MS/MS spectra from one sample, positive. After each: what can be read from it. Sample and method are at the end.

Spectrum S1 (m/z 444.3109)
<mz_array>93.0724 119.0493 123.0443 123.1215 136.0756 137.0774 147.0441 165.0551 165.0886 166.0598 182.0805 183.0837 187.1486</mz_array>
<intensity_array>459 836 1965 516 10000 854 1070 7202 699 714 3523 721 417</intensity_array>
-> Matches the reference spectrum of FA 18:2 amide of tyrosine: C27H41NO4, ion [M+H]+. Double-bond position and branching are not determined. Compound class: N-acyl amide. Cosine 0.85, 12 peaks. RT 7.2 min.
Peaks:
  m/z 119.0493 C8H7O+
  m/z 123.0443 C7H7O2+
  m/z 136.0756 C8H10NO+
  m/z 147.0441 C9H7O2+
  m/z 165.0551 C9H9O3+
  m/z 182.0805 C9H12NO3+

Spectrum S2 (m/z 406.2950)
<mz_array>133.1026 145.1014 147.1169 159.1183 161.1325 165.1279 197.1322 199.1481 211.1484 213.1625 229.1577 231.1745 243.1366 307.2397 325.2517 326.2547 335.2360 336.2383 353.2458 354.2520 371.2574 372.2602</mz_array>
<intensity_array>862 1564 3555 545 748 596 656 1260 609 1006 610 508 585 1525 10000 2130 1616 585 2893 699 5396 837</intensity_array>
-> C24H40NO4+; most likely C24H36O4 as [M+NH4]+. No structure assigned. Likely class: Steroids and steroid derivatives. Estimated probability 0.95. RT 5.7 min.
Peaks:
  m/z 145.1014 C11H13+
  m/z 147.1169 C11H15+
  m/z 161.1325 C12H17+
  m/z 165.1279 C11H17O+
  m/z 197.1322 C15H17+
  m/z 199.1481 C15H19+
  m/z 211.1484 C16H19+
  m/z 231.1745 C16H23O+
  m/z 325.2517 C23H33O+ loss of CH7NO3
  m/z 335.2360 C24H31O+ loss of H9NO3
  m/z 371.2574 C24H35O3+ loss of H2O + NH3
Candidates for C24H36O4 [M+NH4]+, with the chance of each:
  3,12-Diketocholanic acid, CC(CCC(=O)O)C1CCC2C3CCC4CC(=O)CCC4(C)C3CC(=O)C12C: 0.45
  3,7-Diketocholanic acid, CC(CCC(=O)O)C1CCC2C3C(=O)CC4CC(=O)CCC4(C)C3CCC12C: 0.07
  other: 0.48

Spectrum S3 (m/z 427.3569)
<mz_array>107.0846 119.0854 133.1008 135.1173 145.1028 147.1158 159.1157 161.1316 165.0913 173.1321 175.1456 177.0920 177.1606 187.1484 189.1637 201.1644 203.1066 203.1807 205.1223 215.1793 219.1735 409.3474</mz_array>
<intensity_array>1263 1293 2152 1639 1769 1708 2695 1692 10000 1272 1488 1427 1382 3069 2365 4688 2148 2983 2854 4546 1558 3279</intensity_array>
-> The ion is C29H47O2+. Estimated probability 0.97. RT 8.1 min.
Peaks:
  m/z 107.0846 C8H11+
  m/z 119.0854 C9H11+
  m/z 133.1008 C10H13+
  m/z 135.1173 C10H15+
  m/z 161.1316 C12H17+
  m/z 165.0913 C10H13O2+
  m/z 173.1321 C13H17+
  m/z 177.0920 C11H13O2+
  m/z 187.1484 C14H19+
  m/z 189.1637 C14H21+
  m/z 201.1644 C15H21+
  m/z 203.1066 C13H15O2+
  m/z 205.1223 C13H17O2+
  m/z 215.1793 C16H23+
  m/z 219.1735 C15H23O+
  m/z 409.3474 C29H45O+ loss of H2O

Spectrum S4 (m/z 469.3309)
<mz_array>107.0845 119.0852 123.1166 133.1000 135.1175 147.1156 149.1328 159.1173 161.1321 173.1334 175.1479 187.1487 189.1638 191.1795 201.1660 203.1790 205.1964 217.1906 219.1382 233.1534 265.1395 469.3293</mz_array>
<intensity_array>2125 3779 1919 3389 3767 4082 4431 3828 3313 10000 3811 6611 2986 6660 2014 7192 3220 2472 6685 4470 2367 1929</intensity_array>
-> The ion is C30H45O4+. Likely class: Prenol lipids. Estimated probability 1.00. RT 5.7 min.
Peaks:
  m/z 119.0852 C9H11+
  m/z 123.1166 C9H15+
  m/z 135.1175 C10H15+
  m/z 149.1328 C11H17+
  m/z 159.1173 C12H15+
  m/z 161.1321 C12H17+
  m/z 173.1334 C13H17+
  m/z 175.1479 C13H19+
  m/z 187.1487 C14H19+
  m/z 189.1638 C14H21+
  m/z 191.1795 C14H23+
  m/z 203.1790 C15H23+
  m/z 219.1382 C14H19O2+
  m/z 233.1534 C15H21O2+
  m/z 469.3293 precursor

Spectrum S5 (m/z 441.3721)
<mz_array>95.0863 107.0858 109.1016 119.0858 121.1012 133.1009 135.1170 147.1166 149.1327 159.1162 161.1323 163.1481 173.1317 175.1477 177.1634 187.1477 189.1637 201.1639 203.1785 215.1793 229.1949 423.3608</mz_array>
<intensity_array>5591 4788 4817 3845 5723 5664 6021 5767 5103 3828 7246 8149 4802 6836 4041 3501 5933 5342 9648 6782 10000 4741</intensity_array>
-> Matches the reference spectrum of Soyaspongenol C. Formula C30H48O2, ion [M+H]+, structure CC1(C)C=CC2(C)CCC3(C)C(=CCC4C5(C)CCC(O)C(C)(CO)C5CCC43C)C2C1. A positional isomer or stereoisomer could give the same spectrum. (Lipids and lipid-like molecules / Prenol lipids). RT 7.3 min.
Peaks:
  m/z 95.0863 C7H11+
  m/z 107.0858 C8H11+
  m/z 109.1016 C8H13+
  m/z 119.0858 C9H11+
  m/z 121.1012 C9H13+
  m/z 133.1009 C10H13+
  m/z 135.1170 C10H15+
  m/z 147.1166 C11H15+
  m/z 149.1327 C11H17+
  m/z 159.1162 C12H15+
  m/z 161.1323 C12H17+
  m/z 163.1481 C12H19+
  m/z 173.1317 C13H17+
  m/z 175.1477 C13H19+
  m/z 177.1634 C13H21+
  m/z 187.1477 C14H19+
  m/z 189.1637 C14H21+
  m/z 201.1639 C15H21+
  m/z 215.1793 C16H23+
  m/z 229.1949 C17H25+
  m/z 423.3608 C30H47O+ loss of H2O

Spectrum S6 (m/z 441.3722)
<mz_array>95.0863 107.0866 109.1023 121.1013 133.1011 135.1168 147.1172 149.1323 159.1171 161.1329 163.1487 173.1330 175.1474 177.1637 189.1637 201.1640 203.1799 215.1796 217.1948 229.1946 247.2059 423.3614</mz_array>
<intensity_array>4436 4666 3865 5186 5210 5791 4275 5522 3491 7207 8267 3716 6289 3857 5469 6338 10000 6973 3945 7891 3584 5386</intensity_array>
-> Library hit: Soyaspongenol C; C30H48O2; [M+H]+; CC1(C)C=CC2(C)CCC3(C)C(=CCC4C5(C)CCC(O)C(C)(CO)C5CCC43C)C2C1. Stereochemistry is not determined. (Lipids and lipid-like molecules / Prenol lipids). RT 7.3 min.
Peaks:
  m/z 95.0863 C7H11+
  m/z 121.1013 C9H13+
  m/z 133.1011 C10H13+
  m/z 135.1168 C10H15+
  m/z 147.1172 C11H15+
  m/z 149.1323 C11H17+
  m/z 159.1171 C12H15+
  m/z 161.1329 C12H17+
  m/z 163.1487 C12H19+
  m/z 173.1330 C13H17+
  m/z 175.1474 C13H19+
  m/z 177.1637 C13H21+
  m/z 189.1637 C14H21+
  m/z 201.1640 C15H21+
  m/z 203.1799 C15H23+
  m/z 215.1796 C16H23+
  m/z 217.1948 C16H25+
  m/z 229.1946 C17H25+
  m/z 247.2059 C17H27O+
  m/z 423.3614 C30H47O+ loss of H2O

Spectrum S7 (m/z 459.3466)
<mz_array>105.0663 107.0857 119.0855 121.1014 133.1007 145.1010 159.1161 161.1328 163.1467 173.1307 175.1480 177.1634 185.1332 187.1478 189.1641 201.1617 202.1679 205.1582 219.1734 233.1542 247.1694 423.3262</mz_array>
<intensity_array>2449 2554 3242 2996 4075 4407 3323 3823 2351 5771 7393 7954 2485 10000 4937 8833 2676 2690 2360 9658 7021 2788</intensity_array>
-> C29H47O4+; most likely C29H46O4 as [M+H]+. No structure assigned. Likely class: Prenol lipids. Estimated probability 0.97. RT 6.6 min.
Peaks:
  m/z 107.0857 C8H11+
  m/z 119.0855 C9H11+
  m/z 121.1014 C9H13+
  m/z 133.1007 C10H13+
  m/z 145.1010 C11H13+
  m/z 159.1161 C12H15+
  m/z 161.1328 C12H17+
  m/z 175.1480 C13H19+
  m/z 177.1634 C13H21+
  m/z 185.1332 C14H17+
  m/z 187.1478 C14H19+
  m/z 189.1641 C14H21+
  m/z 205.1582 C14H21O+
  m/z 233.1542 C15H21O2+
  m/z 247.1694 C16H23O2+
  m/z 423.3262 C29H43O2+ loss of 2 H2O

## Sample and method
Sample origin: Mus musculus
Instrument: impact
Sample metadata: health: healthy; material: caecum tissue; extract: methanol-water (1:1); method: C18 RP-UHPLC, Bruker Maxis Impact, positive ESI
Dataset: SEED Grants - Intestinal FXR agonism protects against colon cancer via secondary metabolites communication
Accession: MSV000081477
